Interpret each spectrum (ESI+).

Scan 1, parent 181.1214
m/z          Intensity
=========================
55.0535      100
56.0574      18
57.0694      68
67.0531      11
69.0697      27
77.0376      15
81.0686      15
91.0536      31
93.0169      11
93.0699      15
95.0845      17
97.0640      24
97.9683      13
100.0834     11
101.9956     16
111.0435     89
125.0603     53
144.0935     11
Composition C11H17O2+; not identified further. tR 16.7 min.
Candidates, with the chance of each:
0.05 Dihydroactinidiolide, CC1(C)CCCC2(C)OC(=O)C=C12 as [M+H]+
0.05 3-hexylidene-4-hydroxy-5-methyloxolan-2-one, CCCCCC=C1C(=O)OC(C)C1O as [M+H-H2O]+
0.05 4-deoxy-11-methylphomapyrone C, CCc1ccc(C(C)CC)oc1=O as [M+H]+
0.85 not listed
Annotated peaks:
144.0935 C11H12+•
111.0435 C6H7O2+ (C5H10 lost)
97.0640 C6H9O+ (C5H8O lost)
95.0845 C7H11+ (C4H6O2 lost)
93.0699 C7H9+ (C4H8O2 lost)
91.0536 C7H7+ (C4H10O2 lost)
77.0376 C6H5+ (C5H12O2 lost)
69.0697 C5H9+ (C6H8O2 lost)
67.0531 C5H7+ (C6H10O2 lost)
57.0694 C4H9+ (C7H8O2 lost)
55.0535 C4H7+ (C7H10O2 lost)

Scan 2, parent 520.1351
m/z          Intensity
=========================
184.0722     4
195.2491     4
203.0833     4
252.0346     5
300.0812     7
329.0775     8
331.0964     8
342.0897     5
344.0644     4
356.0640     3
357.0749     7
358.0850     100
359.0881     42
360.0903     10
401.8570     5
No annotation. tR 16.9 min.

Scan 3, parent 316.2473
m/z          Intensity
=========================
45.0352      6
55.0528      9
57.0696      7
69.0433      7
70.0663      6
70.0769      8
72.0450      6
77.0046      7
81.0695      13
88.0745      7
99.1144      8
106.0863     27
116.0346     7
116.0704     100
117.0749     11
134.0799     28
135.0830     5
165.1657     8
Composition C17H34NO4+; not identified further. Likely class: Fatty Acyls. tR 18.9 min.
Annotated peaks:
134.0799 C5H12NO3+ (C12H22O lost)
116.0704 C5H10NO2+
116.0346 C4H6NO3+
106.0863 C4H12NO2+
88.0745 C4H10NO+
81.0695 C6H9+
72.0450 C3H6NO+
57.0696 C4H9+

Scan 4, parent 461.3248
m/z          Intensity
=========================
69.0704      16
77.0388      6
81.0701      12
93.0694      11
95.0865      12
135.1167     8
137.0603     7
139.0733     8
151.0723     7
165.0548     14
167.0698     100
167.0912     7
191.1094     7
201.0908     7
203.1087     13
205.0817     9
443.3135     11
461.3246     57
Composition C28H45O5+; not identified further. tR 20.5 min.
Annotated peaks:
461.3246 precursor
443.3135 C28H43O4+ (H2O lost)
201.0908 C13H13O2+
167.0912 C6H15O5+
167.0698 C9H11O3+
165.0548 C9H9O3+
135.1167 C10H15+
93.0694 C7H9+
81.0701 C6H9+
77.0388 C6H5+
69.0704 C5H9+

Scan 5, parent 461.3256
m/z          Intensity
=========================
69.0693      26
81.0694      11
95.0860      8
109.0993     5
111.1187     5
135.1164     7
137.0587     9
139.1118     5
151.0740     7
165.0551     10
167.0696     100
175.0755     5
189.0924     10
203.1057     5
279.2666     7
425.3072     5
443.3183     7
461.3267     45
Composition C28H45O5+; not identified further. tR 20.6 min.
Annotated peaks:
461.3267 precursor
279.2666 C19H35O+ (C9H10O4 lost)
203.1057 C13H15O2+
175.0755 C11H11O2+
167.0696 C9H11O3+
151.0740 C9H11O2+
139.1118 C9H15O+
137.0587 C8H9O2+
135.1164 C10H15+
95.0860 C7H11+
81.0694 C6H9+
69.0693 C5H9+

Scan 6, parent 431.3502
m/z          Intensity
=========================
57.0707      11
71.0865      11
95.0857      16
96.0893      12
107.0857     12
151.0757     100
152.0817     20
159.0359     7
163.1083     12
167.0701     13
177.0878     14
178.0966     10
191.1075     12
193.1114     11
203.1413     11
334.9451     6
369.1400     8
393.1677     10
Composition C28H47O3+; not identified further. tR 21.1 min.
Annotated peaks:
167.0701 C9H11O3+
151.0757 C9H11O2+
107.0857 C8H11+
95.0857 C7H11+

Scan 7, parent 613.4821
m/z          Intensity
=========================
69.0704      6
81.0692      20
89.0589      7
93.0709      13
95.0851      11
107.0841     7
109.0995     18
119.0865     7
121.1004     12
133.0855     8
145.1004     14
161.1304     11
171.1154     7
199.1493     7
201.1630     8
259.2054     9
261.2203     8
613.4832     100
Tentative composition C39H65O5+. tR 22.9 min.
Annotated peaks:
613.4832 precursor
261.2203 C18H29O+
259.2054 C18H27O+
201.1630 C15H21+
171.1154 C13H15+
145.1004 C11H13+
121.1004 C9H13+
95.0851 C7H11+
81.0692 C6H9+
69.0704 C5H9+

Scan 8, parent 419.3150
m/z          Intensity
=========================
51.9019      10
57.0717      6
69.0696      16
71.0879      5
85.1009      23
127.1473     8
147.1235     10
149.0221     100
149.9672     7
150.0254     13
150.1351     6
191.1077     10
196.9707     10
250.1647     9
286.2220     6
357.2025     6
Composition C26H43O4+; not identified further. Likely class: Benzene and substituted derivatives. tR 22.9 min.
Candidates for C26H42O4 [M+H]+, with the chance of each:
0.13 Diisononyl phthalate, CC(C)CCCCCCOC(=O)c1ccccc1C(=O)OCCCCCCC(C)C
0.87 not listed
Annotated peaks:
149.0221 C8H5O3+
127.1473 C9H19+
85.1009 C6H13+
69.0696 C5H9+

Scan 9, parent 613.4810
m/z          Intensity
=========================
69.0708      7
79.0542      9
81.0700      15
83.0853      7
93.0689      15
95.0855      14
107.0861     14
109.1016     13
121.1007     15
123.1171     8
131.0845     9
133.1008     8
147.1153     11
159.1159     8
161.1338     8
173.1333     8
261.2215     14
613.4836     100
Ion C39H65O5+, likely [M+H]+ of C39H64O5; structure open. Likely class: Glycerolipids. tR 23.0 min.
Annotated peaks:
613.4836 precursor
159.1159 C12H15+
133.1008 C10H13+
131.0845 C10H11+
123.1171 C9H15+
121.1007 C9H13+
109.1016 C8H13+
107.0861 C8H11+
95.0855 C7H11+
93.0689 C7H9+
83.0853 C6H11+
81.0700 C6H9+
79.0542 C6H7+

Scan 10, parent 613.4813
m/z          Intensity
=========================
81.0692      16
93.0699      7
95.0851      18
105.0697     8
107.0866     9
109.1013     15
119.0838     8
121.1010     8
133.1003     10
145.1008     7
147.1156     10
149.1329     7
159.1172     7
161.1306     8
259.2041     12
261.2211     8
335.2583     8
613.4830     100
Ion C39H65O5+, likely [M+H]+ of C39H64O5; structure open. Likely class: Glycerolipids. tR 23.0 min.
Annotated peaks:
613.4830 precursor
261.2211 C18H29O+
259.2041 C18H27O+
159.1172 C12H15+
149.1329 C11H17+
147.1156 C11H15+
145.1008 C11H13+
133.1003 C10H13+
121.1010 C9H13+
109.1013 C8H13+
105.0697 C8H9+
95.0851 C7H11+
93.0699 C7H9+
81.0692 C6H9+

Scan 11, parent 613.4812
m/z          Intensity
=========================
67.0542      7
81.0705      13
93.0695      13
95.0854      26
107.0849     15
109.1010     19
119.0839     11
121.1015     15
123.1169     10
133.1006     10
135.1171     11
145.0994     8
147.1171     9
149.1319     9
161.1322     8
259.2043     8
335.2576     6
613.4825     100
Ion C39H65O5+, likely [M+H]+ of C39H64O5; structure open. Likely class: Glycerolipids. tR 23.0 min.
Annotated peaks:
613.4825 precursor
335.2576 C21H35O3+
259.2043 C18H27O+
161.1322 C12H17+
149.1319 C11H17+
147.1171 C11H15+
135.1171 C10H15+
133.1006 C10H13+
123.1169 C9H15+
121.1015 C9H13+
109.1010 C8H13+
107.0849 C8H11+
95.0854 C7H11+
93.0695 C7H9+
81.0705 C6H9+
67.0542 C5H7+

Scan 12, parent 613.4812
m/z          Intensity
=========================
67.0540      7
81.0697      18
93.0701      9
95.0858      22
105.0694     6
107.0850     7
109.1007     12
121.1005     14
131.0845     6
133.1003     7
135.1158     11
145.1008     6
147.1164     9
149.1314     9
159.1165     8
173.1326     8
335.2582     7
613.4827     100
Ion C39H65O5+, likely [M+H]+ of C39H64O5; structure open. Likely class: Glycerolipids. tR 23.1 min.
Annotated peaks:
613.4827 precursor
173.1326 C13H17+
159.1165 C12H15+
149.1314 C11H17+
147.1164 C11H15+
145.1008 C11H13+
135.1158 C10H15+
133.1003 C10H13+
131.0845 C10H11+
121.1005 C9H13+
109.1007 C8H13+
107.0850 C8H11+
105.0694 C8H9+
95.0858 C7H11+
93.0701 C7H9+
81.0697 C6H9+
67.0540 C5H7+

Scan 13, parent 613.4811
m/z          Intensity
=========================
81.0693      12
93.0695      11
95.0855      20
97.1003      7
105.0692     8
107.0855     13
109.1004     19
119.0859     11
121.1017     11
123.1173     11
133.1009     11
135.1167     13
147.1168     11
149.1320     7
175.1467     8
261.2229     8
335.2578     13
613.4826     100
Ion C39H65O5+, likely [M+H]+ of C39H64O5; structure open. Likely class: Glycerolipids. tR 23.1 min.
Annotated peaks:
613.4826 precursor
335.2578 C21H35O3+
175.1467 C13H19+
149.1320 C11H17+
147.1168 C11H15+
135.1167 C10H15+
133.1009 C10H13+
123.1173 C9H15+
121.1017 C9H13+
119.0859 C9H11+
109.1004 C8H13+
107.0855 C8H11+
105.0692 C8H9+
97.1003 C7H13+
95.0855 C7H11+
93.0695 C7H9+
81.0693 C6H9+

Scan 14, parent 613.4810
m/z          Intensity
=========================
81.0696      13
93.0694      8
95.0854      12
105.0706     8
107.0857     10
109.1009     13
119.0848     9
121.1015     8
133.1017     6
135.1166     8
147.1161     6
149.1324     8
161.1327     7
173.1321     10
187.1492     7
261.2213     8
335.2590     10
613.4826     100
Ion C39H65O5+, likely [M+H]+ of C39H64O5; structure open. Likely class: Glycerolipids. tR 23.1 min.
Annotated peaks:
613.4826 precursor
261.2213 C18H29O+
173.1321 C13H17+
161.1327 C12H17+
149.1324 C11H17+
147.1161 C11H15+
135.1166 C10H15+
121.1015 C9H13+
119.0848 C9H11+
109.1009 C8H13+
107.0857 C8H11+
95.0854 C7H11+
93.0694 C7H9+
81.0696 C6H9+

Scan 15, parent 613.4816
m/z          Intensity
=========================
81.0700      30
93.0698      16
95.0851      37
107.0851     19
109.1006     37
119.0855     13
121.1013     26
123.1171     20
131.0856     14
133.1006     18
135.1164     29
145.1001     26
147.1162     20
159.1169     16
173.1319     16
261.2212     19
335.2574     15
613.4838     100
Composition C39H65O5+; not identified further. Likely class: Glycerolipids. tR 23.3 min.
Annotated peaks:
613.4838 precursor
335.2574 C21H35O3+
261.2212 C18H29O+
173.1319 C13H17+
159.1169 C12H15+
147.1162 C11H15+
145.1001 C11H13+
135.1164 C10H15+
133.1006 C10H13+
131.0856 C10H11+
123.1171 C9H15+
121.1013 C9H13+
119.0855 C9H11+
109.1006 C8H13+
107.0851 C8H11+
95.0851 C7H11+
93.0698 C7H9+
81.0700 C6H9+

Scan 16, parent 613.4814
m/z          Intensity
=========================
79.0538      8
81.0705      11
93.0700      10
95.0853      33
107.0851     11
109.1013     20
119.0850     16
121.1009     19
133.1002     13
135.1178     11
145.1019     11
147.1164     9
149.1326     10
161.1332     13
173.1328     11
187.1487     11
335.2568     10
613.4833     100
Composition C39H65O5+; not identified further. Likely class: Glycerolipids. tR 23.3 min.
Annotated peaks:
613.4833 precursor
335.2568 C21H35O3+
173.1328 C13H17+
149.1326 C11H17+
147.1164 C11H15+
133.1002 C10H13+
121.1009 C9H13+
119.0850 C9H11+
109.1013 C8H13+
107.0851 C8H11+
95.0853 C7H11+
93.0700 C7H9+
81.0705 C6H9+
79.0538 C6H7+

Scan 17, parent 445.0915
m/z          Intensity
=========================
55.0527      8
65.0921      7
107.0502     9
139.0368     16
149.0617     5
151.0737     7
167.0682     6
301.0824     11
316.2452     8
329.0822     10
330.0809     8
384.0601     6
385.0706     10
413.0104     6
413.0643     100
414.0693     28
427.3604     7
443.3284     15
Not annotated. tR 23.4 min.

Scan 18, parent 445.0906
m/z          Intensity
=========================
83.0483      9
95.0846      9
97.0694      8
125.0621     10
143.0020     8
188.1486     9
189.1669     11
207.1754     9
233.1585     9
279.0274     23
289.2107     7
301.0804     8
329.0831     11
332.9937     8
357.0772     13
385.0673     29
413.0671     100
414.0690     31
Not annotated. tR 23.4 min.

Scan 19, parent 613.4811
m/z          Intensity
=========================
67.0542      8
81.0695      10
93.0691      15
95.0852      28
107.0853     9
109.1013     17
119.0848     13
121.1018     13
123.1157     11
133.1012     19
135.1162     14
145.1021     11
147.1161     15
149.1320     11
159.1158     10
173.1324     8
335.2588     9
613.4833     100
Composition C39H65O5+; not identified further. Likely class: Glycerolipids. tR 23.5 min.
Annotated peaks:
613.4833 precursor
173.1324 C13H17+
159.1158 C12H15+
149.1320 C11H17+
147.1161 C11H15+
135.1162 C10H15+
133.1012 C10H13+
123.1157 C9H15+
119.0848 C9H11+
109.1013 C8H13+
107.0853 C8H11+
95.0852 C7H11+
93.0691 C7H9+
81.0695 C6H9+
67.0542 C5H7+

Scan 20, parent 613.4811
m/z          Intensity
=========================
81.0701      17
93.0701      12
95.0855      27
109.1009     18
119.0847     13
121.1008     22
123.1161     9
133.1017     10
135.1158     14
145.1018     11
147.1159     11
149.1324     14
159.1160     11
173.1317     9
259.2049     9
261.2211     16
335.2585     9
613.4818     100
Composition C39H65O5+; not identified further. Likely class: Glycerolipids. tR 23.6 min.
Annotated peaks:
613.4818 precursor
261.2211 C18H29O+
259.2049 C18H27O+
173.1317 C13H17+
159.1160 C12H15+
149.1324 C11H17+
147.1159 C11H15+
135.1158 C10H15+
123.1161 C9H15+
121.1008 C9H13+
119.0847 C9H11+
109.1009 C8H13+
95.0855 C7H11+
93.0701 C7H9+
81.0701 C6H9+

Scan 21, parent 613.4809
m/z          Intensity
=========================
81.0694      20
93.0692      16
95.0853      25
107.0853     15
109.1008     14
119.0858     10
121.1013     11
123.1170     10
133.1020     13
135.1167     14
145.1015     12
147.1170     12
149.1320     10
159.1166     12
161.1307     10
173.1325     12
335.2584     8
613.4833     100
Composition C39H65O5+; not identified further. Likely class: Glycerolipids. tR 23.6 min.
Annotated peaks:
613.4833 precursor
173.1325 C13H17+
159.1166 C12H15+
149.1320 C11H17+
147.1170 C11H15+
145.1015 C11H13+
135.1167 C10H15+
123.1170 C9H15+
121.1013 C9H13+
119.0858 C9H11+
109.1008 C8H13+
107.0853 C8H11+
95.0853 C7H11+
93.0692 C7H9+
81.0694 C6H9+

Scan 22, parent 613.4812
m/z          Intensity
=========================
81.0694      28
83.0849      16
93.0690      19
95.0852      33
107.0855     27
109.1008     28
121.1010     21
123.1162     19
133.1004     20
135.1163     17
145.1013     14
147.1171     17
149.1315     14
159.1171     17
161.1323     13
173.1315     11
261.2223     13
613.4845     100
C39H64O5, seen as [M+H]+: DG 36:6. (diacylglycerol). tR 23.7 min.
Annotated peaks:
613.4845 precursor
173.1315 C13H17+
161.1323 C12H17+
159.1171 C12H15+
149.1315 C11H17+
147.1171 C11H15+
145.1013 C11H13+
135.1163 C10H15+
133.1004 C10H13+
123.1162 C9H15+
121.1010 C9H13+
109.1008 C8H13+
107.0855 C8H11+
95.0852 C7H11+
93.0690 C7H9+
83.0849 C6H11+
81.0694 C6H9+

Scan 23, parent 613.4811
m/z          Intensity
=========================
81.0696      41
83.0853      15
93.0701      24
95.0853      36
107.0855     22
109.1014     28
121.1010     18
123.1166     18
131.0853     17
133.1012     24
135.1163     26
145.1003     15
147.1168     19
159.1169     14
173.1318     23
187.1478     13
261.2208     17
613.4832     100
Ion C39H65O5+, likely [M+H]+ of C39H64O5; structure open. Likely class: Glycerolipids. tR 23.7 min.
Annotated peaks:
613.4832 precursor
261.2208 C18H29O+
187.1478 C14H19+
173.1318 C13H17+
159.1169 C12H15+
147.1168 C11H15+
145.1003 C11H13+
135.1163 C10H15+
133.1012 C10H13+
131.0853 C10H11+
123.1166 C9H15+
121.1010 C9H13+
109.1014 C8H13+
107.0855 C8H11+
95.0853 C7H11+
93.0701 C7H9+
83.0853 C6H11+
81.0696 C6H9+

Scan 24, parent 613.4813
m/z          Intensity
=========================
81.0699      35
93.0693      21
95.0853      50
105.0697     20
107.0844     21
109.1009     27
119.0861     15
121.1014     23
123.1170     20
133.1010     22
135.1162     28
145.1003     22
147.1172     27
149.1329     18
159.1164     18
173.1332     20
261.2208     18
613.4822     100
Ion C39H65O5+, likely [M+H]+ of C39H64O5; structure open. Likely class: Glycerolipids. tR 23.7 min.
Annotated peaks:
613.4822 precursor
261.2208 C18H29O+
159.1164 C12H15+
149.1329 C11H17+
147.1172 C11H15+
145.1003 C11H13+
135.1162 C10H15+
133.1010 C10H13+
123.1170 C9H15+
121.1014 C9H13+
119.0861 C9H11+
109.1009 C8H13+
107.0844 C8H11+
105.0697 C8H9+
95.0853 C7H11+
93.0693 C7H9+
81.0699 C6H9+

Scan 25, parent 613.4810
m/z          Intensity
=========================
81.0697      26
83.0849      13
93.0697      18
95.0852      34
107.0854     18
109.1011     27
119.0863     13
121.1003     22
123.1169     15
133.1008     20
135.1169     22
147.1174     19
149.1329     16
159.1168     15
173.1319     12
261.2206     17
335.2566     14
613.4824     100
Ion C39H65O5+, likely [M+H]+ of C39H64O5; structure open. Likely class: Glycerolipids. tR 23.9 min.
Annotated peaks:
613.4824 precursor
335.2566 C21H35O3+
261.2206 C18H29O+
173.1319 C13H17+
159.1168 C12H15+
149.1329 C11H17+
135.1169 C10H15+
133.1008 C10H13+
123.1169 C9H15+
121.1003 C9H13+
109.1011 C8H13+
107.0854 C8H11+
95.0852 C7H11+
93.0697 C7H9+
83.0849 C6H11+
81.0697 C6H9+

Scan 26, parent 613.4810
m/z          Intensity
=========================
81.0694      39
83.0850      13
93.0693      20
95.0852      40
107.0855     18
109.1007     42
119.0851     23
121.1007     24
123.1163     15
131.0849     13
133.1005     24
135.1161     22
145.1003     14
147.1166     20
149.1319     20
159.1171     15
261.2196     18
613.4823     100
Ion C39H65O5+, likely [M+H]+ of C39H64O5; structure open. Likely class: Glycerolipids. tR 23.9 min.
Annotated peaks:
613.4823 precursor
261.2196 C18H29O+
159.1171 C12H15+
149.1319 C11H17+
147.1166 C11H15+
145.1003 C11H13+
135.1161 C10H15+
133.1005 C10H13+
131.0849 C10H11+
123.1163 C9H15+
121.1007 C9H13+
119.0851 C9H11+
109.1007 C8H13+
107.0855 C8H11+
95.0852 C7H11+
93.0693 C7H9+
83.0850 C6H11+
81.0694 C6H9+

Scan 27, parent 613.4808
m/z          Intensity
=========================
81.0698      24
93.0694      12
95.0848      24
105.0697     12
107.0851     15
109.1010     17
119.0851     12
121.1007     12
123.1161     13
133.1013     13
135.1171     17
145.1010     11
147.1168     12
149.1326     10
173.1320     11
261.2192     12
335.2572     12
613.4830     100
Ion C39H65O5+, likely [M+H]+ of C39H64O5; structure open. Likely class: Glycerolipids. tR 23.9 min.
Annotated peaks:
613.4830 precursor
335.2572 C21H35O3+
173.1320 C13H17+
149.1326 C11H17+
147.1168 C11H15+
145.1010 C11H13+
135.1171 C10H15+
133.1013 C10H13+
123.1161 C9H15+
121.1007 C9H13+
119.0851 C9H11+
109.1010 C8H13+
107.0851 C8H11+
105.0697 C8H9+
95.0848 C7H11+
93.0694 C7H9+
81.0698 C6H9+

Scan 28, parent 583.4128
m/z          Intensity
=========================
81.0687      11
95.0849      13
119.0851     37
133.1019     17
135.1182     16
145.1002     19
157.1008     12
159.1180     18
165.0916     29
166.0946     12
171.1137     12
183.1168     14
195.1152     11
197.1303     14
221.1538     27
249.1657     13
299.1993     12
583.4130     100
Composition C40H55O3+; not identified further. Likely class: Prenol lipids. tR 24.0 min.
Annotated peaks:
583.4130 precursor
299.1993 C20H27O2+
221.1538 C14H21O2+
195.1152 C15H15+
183.1168 C14H15+
157.1008 C12H13+
145.1002 C11H13+
119.0851 C9H11+
95.0849 C7H11+
81.0687 C6H9+

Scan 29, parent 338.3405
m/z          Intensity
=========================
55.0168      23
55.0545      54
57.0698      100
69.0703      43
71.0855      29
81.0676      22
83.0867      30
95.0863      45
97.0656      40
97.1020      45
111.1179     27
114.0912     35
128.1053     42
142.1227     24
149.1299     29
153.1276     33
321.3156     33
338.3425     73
Composition C22H44NO+; not identified further. tR 24.0 min.
Annotated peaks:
338.3425 precursor
153.1276 C10H17O+ (C12H27N lost)
142.1227 C8H16NO+ (C14H28 lost)
114.0912 C6H12NO+
71.0855 C5H11+
69.0703 C5H9+
57.0698 C4H9+
55.0545 C4H7+
55.0168 C3H3O+

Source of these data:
Sample origin: Nepenthes x ventrata
MS platform: Bruker Daltonics maXis series
Run details: material: leaf blade; extract: polar (methanol buffer); method: concentrated injection, positive mode; treatment: untreated (no prey); time: 72 h
Data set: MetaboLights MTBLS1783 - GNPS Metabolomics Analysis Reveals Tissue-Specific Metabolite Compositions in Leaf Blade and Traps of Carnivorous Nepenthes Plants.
